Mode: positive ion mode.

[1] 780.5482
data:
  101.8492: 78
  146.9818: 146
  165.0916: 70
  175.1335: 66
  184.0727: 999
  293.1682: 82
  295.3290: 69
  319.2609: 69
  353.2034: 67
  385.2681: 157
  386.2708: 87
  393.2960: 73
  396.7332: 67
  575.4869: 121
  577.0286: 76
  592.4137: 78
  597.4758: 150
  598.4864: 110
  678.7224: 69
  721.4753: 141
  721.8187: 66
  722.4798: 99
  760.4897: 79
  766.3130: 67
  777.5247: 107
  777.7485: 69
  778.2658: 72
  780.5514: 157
Composition C42H80NNaO8P+; not identified further. This ion alone may not settle the call. Estimated probability 0.91. It comes off at 824 s.
Fragment ions: 146.9818 C2H5NaO4P+ | 598.4864 C33H70NNaO4P+ (C9H10O4 lost) | 721.4753 C39H71NaO8P+ (C3H9N lost) | 780.5514 precursor

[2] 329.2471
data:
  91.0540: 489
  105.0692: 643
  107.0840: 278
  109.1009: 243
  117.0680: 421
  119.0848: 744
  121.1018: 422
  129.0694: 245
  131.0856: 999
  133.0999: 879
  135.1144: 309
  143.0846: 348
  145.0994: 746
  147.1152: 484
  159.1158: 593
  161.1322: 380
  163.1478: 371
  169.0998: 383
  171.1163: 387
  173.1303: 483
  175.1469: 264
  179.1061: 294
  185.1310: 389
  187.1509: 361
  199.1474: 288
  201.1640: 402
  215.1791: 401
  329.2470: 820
Level 3: C22H32O2 | [M+H]+ | FA 22:6 or isomer. Belongs to fatty acid. It comes off at 652 s.
Fragment ions: 91.0540 C7H7+ | 105.0692 C8H9+ | 107.0840 C8H11+ | 109.1009 C8H13+ | 117.0680 C9H9+ | 119.0848 C9H11+ | 129.0694 C10H9+ | 131.0856 C10H11+ (C12H22O2 lost) | 133.0999 C10H13+ (C12H20O2 lost) | 143.0846 C11H11+ (C11H22O2 lost) | 145.0994 C11H13+ (C11H20O2 lost) | 147.1152 C11H15+ (C11H18O2 lost) | 159.1158 C12H15+ (C10H18O2 lost) | 161.1322 C12H17+ (C10H16O2 lost) | 163.1478 C12H19+ (C10H14O2 lost) | 169.0998 C13H13+ (C9H20O2 lost) | 171.1163 C13H15+ (C9H18O2 lost) | 173.1303 C13H17+ (C9H16O2 lost) | 175.1469 C13H19+ (C9H14O2 lost) | 185.1310 C14H17+ (C8H16O2 lost) | 199.1474 C15H19+ (C7H14O2 lost) | 201.1640 C15H21+ (C7H12O2 lost) | 215.1791 C16H23+ (C6H10O2 lost) | 329.2470 precursor

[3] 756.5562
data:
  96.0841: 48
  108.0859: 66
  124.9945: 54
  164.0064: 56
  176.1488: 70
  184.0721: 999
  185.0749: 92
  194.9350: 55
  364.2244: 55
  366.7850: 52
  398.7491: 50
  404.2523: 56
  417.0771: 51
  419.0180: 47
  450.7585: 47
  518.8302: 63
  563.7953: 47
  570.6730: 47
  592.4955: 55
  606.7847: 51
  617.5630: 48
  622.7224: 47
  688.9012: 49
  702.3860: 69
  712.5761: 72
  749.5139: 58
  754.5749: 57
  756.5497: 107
PC 34:3, C42H78NO8P, [M+H]+; phosphatidylcholine by its class-specific fragments. Only the total of carbons and double bonds is known. It comes off at 787 s.
Fragment ions: 184.0721 C5H15NO4P+ | 404.2523 C20H39NO5P+ | 756.5497 precursor

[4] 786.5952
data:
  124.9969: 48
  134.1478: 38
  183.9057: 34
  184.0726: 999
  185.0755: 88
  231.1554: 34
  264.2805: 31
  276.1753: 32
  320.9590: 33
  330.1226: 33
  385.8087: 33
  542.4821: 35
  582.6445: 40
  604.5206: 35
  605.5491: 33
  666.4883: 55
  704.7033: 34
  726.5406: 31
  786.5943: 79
phosphatidylcholine; PC 36:2; C44H84NO8P; [M+H]+. It comes off at 764 s.
Fragment ions: 184.0726 C5H15NO4P+ | 786.5943 precursor

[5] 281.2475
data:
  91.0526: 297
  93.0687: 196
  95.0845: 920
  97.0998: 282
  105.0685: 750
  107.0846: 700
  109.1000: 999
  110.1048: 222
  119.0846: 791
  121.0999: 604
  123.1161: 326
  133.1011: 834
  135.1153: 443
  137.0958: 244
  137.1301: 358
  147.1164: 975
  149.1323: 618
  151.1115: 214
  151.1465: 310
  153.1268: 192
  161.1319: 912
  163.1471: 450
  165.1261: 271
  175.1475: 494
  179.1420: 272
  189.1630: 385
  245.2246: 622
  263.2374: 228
Composition C18H33O2+; not identified further. Likely class: Fatty Acyls. Estimated probability 1.00. It comes off at 660 s.
Fragment ions: 91.0526 C7H7+ (C11H26O2 lost) | 93.0687 C7H9+ (C11H24O2 lost) | 95.0845 C7H11+ (C11H22O2 lost) | 97.0998 C7H13+ (C11H20O2 lost) | 105.0685 C8H9+ (C10H24O2 lost) | 107.0846 C8H11+ (C10H22O2 lost) | 109.1000 C8H13+ (C10H20O2 lost) | 119.0846 C9H11+ (C9H22O2 lost) | 121.0999 C9H13+ (C9H20O2 lost) | 123.1161 C9H15+ (C9H18O2 lost) | 133.1011 C10H13+ (C8H20O2 lost) | 135.1153 C10H15+ (C8H18O2 lost) | 137.0958 C9H13O+ (C9H20O lost) | 147.1164 C11H15+ (C7H18O2 lost) | 149.1323 C11H17+ (C7H16O2 lost) | 151.1115 C10H15O+ (C8H18O lost) | 151.1465 C11H19+ (C7H14O2 lost) | 153.1268 C10H17O+ (C8H16O lost) | 163.1471 C12H19+ (C6H14O2 lost) | 165.1261 C11H17O+ (C7H16O lost) | 179.1420 C12H19O+ (C6H14O lost) | 245.2246 C18H29+ (2 H2O lost) | 263.2374 C18H31O+ (H2O lost)

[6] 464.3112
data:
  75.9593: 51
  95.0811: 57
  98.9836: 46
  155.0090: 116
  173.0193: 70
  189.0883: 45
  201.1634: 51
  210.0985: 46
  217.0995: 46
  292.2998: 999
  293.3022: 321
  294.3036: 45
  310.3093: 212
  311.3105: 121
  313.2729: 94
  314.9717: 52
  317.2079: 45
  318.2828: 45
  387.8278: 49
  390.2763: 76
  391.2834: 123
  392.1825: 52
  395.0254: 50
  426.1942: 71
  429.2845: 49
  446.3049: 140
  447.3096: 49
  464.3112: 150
C23H47NO6P+; most likely C23H46NO6P as [M+H]+. No structure assigned. Likely class: Glycerophospholipids. Estimated probability 0.93. It comes off at 546 s.
Fragment ions: 98.9836 H4O4P+ | 155.0090 C3H8O5P+ | 173.0193 C3H10O6P+ | 201.1634 C15H21+ | 292.2998 C20H38N+ (C3H9O6P lost) | 310.3093 C20H40NO+ (C3H7O5P lost) | 313.2729 C19H37O3+ (C4H10NO3P lost) | 317.2079 C20H29O3+ (C3H18NO3P lost) | 390.2763 C20H41NO4P+ (C3H6O2 lost) | 464.3112 precursor
Possible structures for C23H46NO6P [M+H]+ (probability): CCCCCC=CCC=CCCCCCCCCNCCOP(=O)(O)OCC(O)CO (in silico): 14% | none of these: 86%

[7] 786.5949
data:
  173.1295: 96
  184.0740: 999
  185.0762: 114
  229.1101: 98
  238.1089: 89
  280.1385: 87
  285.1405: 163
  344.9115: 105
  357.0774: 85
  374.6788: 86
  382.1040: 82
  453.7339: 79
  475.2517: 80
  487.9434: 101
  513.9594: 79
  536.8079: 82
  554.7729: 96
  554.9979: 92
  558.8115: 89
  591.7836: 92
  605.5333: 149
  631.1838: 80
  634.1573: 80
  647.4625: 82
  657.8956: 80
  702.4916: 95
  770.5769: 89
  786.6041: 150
Level 3: PC 36:2 | C44H84NO8P | [M+H]+. Sum composition; the individual chains are not resolved. It comes off at 728 s.
Fragment ions: 184.0740 C12H10NO+ | 647.4625 C35H68O8P+ (C9H17N lost) | 786.6041 precursor

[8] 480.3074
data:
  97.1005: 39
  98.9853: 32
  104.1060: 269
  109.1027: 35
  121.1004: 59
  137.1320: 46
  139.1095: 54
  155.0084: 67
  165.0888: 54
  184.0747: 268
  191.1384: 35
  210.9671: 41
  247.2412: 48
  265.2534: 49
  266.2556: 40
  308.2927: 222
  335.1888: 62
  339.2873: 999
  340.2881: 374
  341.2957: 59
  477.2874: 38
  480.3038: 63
Composition C23H47NO7P+; not identified further. Likely class: Glycerophospholipids. Estimated probability 1.00. It comes off at 534 s.
Fragment ions: 104.1060 C5H14NO+ | 121.1004 C9H13+ | 137.1320 C10H17+ | 155.0084 C3H8O5P+ | 184.0747 C12H10NO+ | 247.2412 C18H31+ | 308.2927 C20H38NO+ (C3H9O6P lost) | 339.2873 C21H39O3+ (C2H8NO4P lost) | 480.3038 precursor

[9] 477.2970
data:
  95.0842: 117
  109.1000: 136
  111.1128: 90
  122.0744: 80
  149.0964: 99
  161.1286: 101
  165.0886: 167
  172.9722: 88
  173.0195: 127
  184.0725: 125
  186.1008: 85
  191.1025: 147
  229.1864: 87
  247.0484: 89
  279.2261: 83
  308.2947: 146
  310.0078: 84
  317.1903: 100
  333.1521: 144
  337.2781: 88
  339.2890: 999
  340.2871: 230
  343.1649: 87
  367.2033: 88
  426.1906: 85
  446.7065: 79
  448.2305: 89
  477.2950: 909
Composition C29H42NaO4+; not identified further. This ion alone may not settle the call. Estimated probability 0.98. It comes off at 532 s.
Fragment ions: 95.0842 C7H11+ | 109.1000 C8H13+ | 149.0964 C10H13O+ | 165.0886 C8H14NaO2+ | 173.0195 C8H6NaO3+ | 184.0725 C9H12O4+• | 191.1025 C10H16NaO2+ | 279.2261 C16H32NaO2+ (C13H10O2 lost) | 339.2890 C21H39O3+ (C8H3NaO lost) | 477.2950 precursor

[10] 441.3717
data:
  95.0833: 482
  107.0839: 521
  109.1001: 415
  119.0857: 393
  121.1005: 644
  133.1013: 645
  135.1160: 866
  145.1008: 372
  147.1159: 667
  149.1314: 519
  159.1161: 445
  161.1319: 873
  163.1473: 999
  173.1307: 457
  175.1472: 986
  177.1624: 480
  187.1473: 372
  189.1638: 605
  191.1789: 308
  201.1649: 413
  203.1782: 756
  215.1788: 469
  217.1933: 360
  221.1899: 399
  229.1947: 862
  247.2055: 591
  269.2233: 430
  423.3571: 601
Level 2: Soyaspongenol C | C30H48O2 | [M+H]+ | CC1(C)C=CC2(C)CCC3(C)C(=CCC4C5(C)CCC(O)C(C)(CO)C5CCC43C)C2C1. It comes off at 565 s.
Fragment ions: 107.0839 C8H11+ | 109.1001 C8H13+ | 119.0857 C9H11+ | 121.1005 C9H13+ | 133.1013 C10H13+ | 135.1160 C10H15+ | 145.1008 C11H13+ | 147.1159 C11H15+ | 149.1314 C11H17+ | 159.1161 C12H15+ | 161.1319 C12H17+ | 163.1473 C12H19+ | 173.1307 C13H17+ | 175.1472 C13H19+ | 177.1624 C13H21+ | 187.1473 C14H19+ | 189.1638 C14H21+ | 191.1789 C14H23+ | 203.1782 C15H23+ | 215.1788 C16H23+ | 217.1933 C16H25+ | 221.1899 C15H25O+ | 229.1947 C17H25+ | 247.2055 C17H27O+ (C13H22O lost) | 269.2233 C20H29+ (C10H20O2 lost)

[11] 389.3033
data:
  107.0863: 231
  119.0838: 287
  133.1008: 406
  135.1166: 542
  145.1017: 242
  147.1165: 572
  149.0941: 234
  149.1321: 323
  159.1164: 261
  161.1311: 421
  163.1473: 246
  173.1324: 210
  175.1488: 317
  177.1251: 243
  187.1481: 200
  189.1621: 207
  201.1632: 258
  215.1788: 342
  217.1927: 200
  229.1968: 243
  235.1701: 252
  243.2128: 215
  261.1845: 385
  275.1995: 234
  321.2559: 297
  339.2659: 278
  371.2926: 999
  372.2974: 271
Composition C25H41O3+; not identified further. Likely class: Steroids and steroid derivatives. Estimated probability 1.00. It comes off at 553 s.
Fragment ions: 119.0838 C9H11+ | 133.1008 C10H13+ | 135.1166 C10H15+ | 147.1165 C11H15+ | 149.0941 C10H13O+ | 149.1321 C11H17+ | 159.1164 C12H15+ | 161.1311 C12H17+ | 163.1473 C12H19+ | 173.1324 C13H17+ | 177.1251 C12H17O+ | 187.1481 C14H19+ | 189.1621 C14H21+ | 201.1632 C15H21+ (C10H20O3 lost) | 215.1788 C16H23+ (C9H18O3 lost) | 217.1927 C16H25+ (C9H16O3 lost) | 261.1845 C17H25O2+ (C8H16O lost) | 275.1995 C18H27O2+ (C7H14O lost) | 321.2559 C24H33+ (CH8O3 lost) | 339.2659 C24H35O+ (CH6O2 lost) | 371.2926 C25H39O2+ (H2O lost)
Possible structures for C25H42O4 [M+H-H2O]+ (probability): Methyl Deoxycholate, COC(=O)CCC(C)C1CCC2C3CCC4CC(O)CCC4(C)C3CC(O)C12C: 23% | COC1CCC2(C)C(CCC3C2CC(O)C2(C)C(C(C)CCC(=O)O)CCC32)C1: 3% | none of these: 74%

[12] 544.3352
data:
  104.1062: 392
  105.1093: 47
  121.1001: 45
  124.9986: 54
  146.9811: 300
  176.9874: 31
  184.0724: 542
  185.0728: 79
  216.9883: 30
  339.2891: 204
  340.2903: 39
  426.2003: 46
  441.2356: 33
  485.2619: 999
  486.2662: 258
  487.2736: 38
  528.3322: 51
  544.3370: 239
C26H52NNaO7P+; most likely C26H52NO7P as [M+Na]+. No structure assigned. Likely class: Glycerophospholipids. Estimated probability 0.97. It comes off at 535 s.
Fragment ions: 104.1062 C5H14NO+ | 121.1001 C9H13+ | 146.9811 C2H5NaO4P+ | 339.2891 C21H39O3+ | 485.2619 C23H43NaO7P+ (C3H9N lost) | 544.3370 precursor

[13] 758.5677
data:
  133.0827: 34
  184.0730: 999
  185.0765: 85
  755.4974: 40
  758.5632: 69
Lipid: PC 34:2 (C42H80NO8P, [M+H]+). It comes off at 828 s.
Fragment ions: 184.0730 C5H15NO4P+ | 758.5632 precursor

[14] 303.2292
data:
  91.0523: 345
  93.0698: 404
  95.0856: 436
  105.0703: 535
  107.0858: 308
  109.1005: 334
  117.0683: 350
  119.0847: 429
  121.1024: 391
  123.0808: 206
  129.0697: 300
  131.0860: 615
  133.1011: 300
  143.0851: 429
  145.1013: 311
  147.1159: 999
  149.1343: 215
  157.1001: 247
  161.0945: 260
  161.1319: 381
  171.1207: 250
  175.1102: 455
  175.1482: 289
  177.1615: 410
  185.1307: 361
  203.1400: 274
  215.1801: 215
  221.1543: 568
Composition C18H32NaO2+; not identified further. Likely class: Fatty Acyls. This ion alone may not settle the call. Estimated probability 0.97. It comes off at 658 s.
Fragment ions: 93.0698 C7H9+ | 95.0856 C7H11+ | 105.0703 C8H9+ (C10H23NaO2 lost) | 107.0858 C8H11+ (C10H21NaO2 lost) | 109.1005 C8H13+ (C10H19NaO2 lost) | 117.0683 C9H9+ (C9H23NaO2 lost) | 119.0847 C9H11+ (C9H21NaO2 lost) | 123.0808 C8H11O+ (C10H21NaO lost) | 131.0860 C10H11+ (C8H21NaO2 lost) | 133.1011 C10H13+ (C8H19NaO2 lost) | 145.1013 C11H13+ (C7H19NaO2 lost) | 147.1159 C11H15+ (C7H17NaO2 lost) | 161.1319 C12H17+ (C6H15NaO2 lost) | 175.1482 C13H19+ (C5H13NaO2 lost) | 203.1400 C12H20NaO+ (C6H12O lost)

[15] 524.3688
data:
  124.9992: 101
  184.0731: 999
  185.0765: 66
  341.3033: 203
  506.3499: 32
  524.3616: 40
Composition C26H55NO7P+; not identified further. Likely class: Glycerophospholipids. Estimated probability 1.00. It comes off at 561 s.
Fragment ions: 124.9992 C2H6O4P+ | 184.0731 C5H15NO4P+ | 341.3033 C21H41O3+ (C5H14NO4P lost)

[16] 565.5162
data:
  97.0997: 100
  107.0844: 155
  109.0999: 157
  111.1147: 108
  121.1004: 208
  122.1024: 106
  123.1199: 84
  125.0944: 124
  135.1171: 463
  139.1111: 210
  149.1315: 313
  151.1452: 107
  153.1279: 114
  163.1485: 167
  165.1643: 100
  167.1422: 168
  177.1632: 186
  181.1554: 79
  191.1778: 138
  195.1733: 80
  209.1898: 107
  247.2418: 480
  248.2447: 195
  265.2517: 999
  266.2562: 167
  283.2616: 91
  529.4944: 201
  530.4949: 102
Composition C36H69O4+; not identified further. Likely class: Fatty Acyls. Estimated probability 1.00. It comes off at 698 s.
Fragment ions: 97.0997 C7H13+ | 107.0844 C8H11+ | 109.0999 C8H13+ | 121.1004 C9H13+ | 125.0944 C8H13O+ | 135.1171 C10H15+ | 139.1111 C9H15O+ | 149.1315 C11H17+ | 163.1485 C12H19+ | 167.1422 C11H19O+ | 177.1632 C13H21+ | 191.1778 C14H23+ | 195.1733 C13H23O+ | 209.1898 C14H25O+ | 247.2418 C18H31+ | 265.2517 C18H33O+ | 283.2616 C18H35O2+ | 529.4944 C36H65O2+ (2 H2O lost)

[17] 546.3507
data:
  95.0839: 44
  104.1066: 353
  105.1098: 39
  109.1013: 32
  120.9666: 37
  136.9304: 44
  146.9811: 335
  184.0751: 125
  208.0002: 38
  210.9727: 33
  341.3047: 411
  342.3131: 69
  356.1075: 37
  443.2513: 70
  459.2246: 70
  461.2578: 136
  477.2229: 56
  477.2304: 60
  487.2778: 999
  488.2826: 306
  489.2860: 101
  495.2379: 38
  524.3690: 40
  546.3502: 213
C26H54NO7P, [M+Na]+: LPC 18:0 or an isomer (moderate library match). Compound class: lysophosphatidylcholine. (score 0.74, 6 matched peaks). It comes off at 569 s.
Fragment ions: 95.0839 C7H11+ | 104.1066 C5H14NO+ | 109.1013 C8H13+ | 146.9811 C2H5NaO4P+ | 184.0751 C12H10NO+ | 341.3047 C21H41O3+ | 443.2513 C21H41NaO6P+ (C5H13NO lost) | 487.2778 C23H45NaO7P+ (C3H9N lost) | 546.3502 precursor

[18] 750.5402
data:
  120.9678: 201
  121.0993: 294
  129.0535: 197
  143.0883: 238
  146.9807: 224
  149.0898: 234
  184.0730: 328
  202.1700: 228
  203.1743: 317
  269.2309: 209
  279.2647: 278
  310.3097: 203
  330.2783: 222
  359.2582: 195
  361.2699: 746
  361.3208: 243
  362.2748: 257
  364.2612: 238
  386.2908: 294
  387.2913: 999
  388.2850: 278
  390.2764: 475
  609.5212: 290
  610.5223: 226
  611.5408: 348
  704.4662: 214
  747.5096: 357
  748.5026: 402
Composition C43H77NO7P+; not identified further. Likely class: Glycerophospholipids. Estimated probability 0.92. It comes off at 809 s.
Fragment ions: 120.9678 C2H2O4P+ | 121.0993 C9H13+ | 129.0535 C6H9O3+ | 184.0730 C5H15NO4P+ | 279.2647 C19H35O+ | 310.3097 C20H40NO+ | 330.2783 C22H36NO+ | 361.2699 C23H37O3+ | 387.2913 C28H37N+• | 388.2850 C24H38NO3+ | 609.5212 C41H69O3+ (C2H8NO4P lost) | 611.5408 C41H71O3+ (C2H6NO4P lost)

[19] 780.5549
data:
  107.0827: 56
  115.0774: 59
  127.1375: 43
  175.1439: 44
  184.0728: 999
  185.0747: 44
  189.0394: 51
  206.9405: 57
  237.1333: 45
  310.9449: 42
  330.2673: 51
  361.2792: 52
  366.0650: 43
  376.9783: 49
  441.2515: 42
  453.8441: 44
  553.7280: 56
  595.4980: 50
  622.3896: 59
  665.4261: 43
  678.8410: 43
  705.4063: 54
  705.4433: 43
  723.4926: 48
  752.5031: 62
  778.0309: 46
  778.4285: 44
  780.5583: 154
[M+H]+ of PC 36:5, C44H78NO8P (rule-based lipid annotation). It comes off at 781 s.
Fragment ions: 184.0728 C5H15NO4P+ | 723.4926 C41H72O8P+ (C3H7N lost) | 780.5583 precursor

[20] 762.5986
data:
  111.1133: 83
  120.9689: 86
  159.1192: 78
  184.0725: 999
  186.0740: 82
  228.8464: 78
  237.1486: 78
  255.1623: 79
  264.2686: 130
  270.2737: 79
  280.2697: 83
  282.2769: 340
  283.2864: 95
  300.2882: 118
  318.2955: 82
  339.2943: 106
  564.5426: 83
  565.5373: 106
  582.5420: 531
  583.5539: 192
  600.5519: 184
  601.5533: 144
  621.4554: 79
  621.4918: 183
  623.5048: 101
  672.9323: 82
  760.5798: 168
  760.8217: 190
phosphatidylcholine; PC 34:0; C42H84NO8P; [M+H]+. Sum composition; the individual chains are not resolved. It comes off at 780 s.
Fragment ions: 120.9689 C2H2O4P+ | 184.0725 C5H15NO4P+ | 186.0740 C8H12NO4+ | 237.1486 C14H21O3+ | 264.2686 C18H34N+ | 282.2769 C18H36NO+ | 300.2882 C18H38NO2+ | 582.5420 C36H72NO4+ (C6H13O4P lost) | 600.5519 C36H74NO5+ (C6H11O3P lost) | 601.5533 C40H73O3+ (C2H12NO5P lost)

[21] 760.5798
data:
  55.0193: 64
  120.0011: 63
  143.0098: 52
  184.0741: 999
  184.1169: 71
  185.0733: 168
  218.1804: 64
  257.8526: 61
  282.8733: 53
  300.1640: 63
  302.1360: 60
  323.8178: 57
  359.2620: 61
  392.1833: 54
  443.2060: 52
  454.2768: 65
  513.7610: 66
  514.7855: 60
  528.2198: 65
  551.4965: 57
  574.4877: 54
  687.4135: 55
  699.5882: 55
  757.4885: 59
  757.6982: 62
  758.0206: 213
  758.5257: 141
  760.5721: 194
Level 3: PC 34:1 | C42H82NO8P | [M+H]+. Sum composition; the individual chains are not resolved. It comes off at 753 s.
Fragment ions: 143.0098 C2H8O5P+ | 184.0741 C12H10NO+ | 551.4965 C35H67O4+ | 760.5721 precursor

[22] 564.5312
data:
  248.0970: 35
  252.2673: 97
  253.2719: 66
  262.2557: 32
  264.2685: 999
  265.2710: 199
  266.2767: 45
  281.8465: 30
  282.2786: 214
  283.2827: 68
[M+H]+ of Cer 18:1;O2/18:1, C36H69NO3 (rule-based lipid annotation). Double-bond positions are not determined. It comes off at 838 s.
Fragment ions: 252.2673 C17H34N+ | 264.2685 C18H34N+ | 282.2786 C18H36NO+

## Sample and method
Sample origin: Mus musculus
Acquired on: maXis
Preparation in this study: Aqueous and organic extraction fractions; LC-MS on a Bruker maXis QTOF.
Extract: aqueous
Title: Mouse dataset
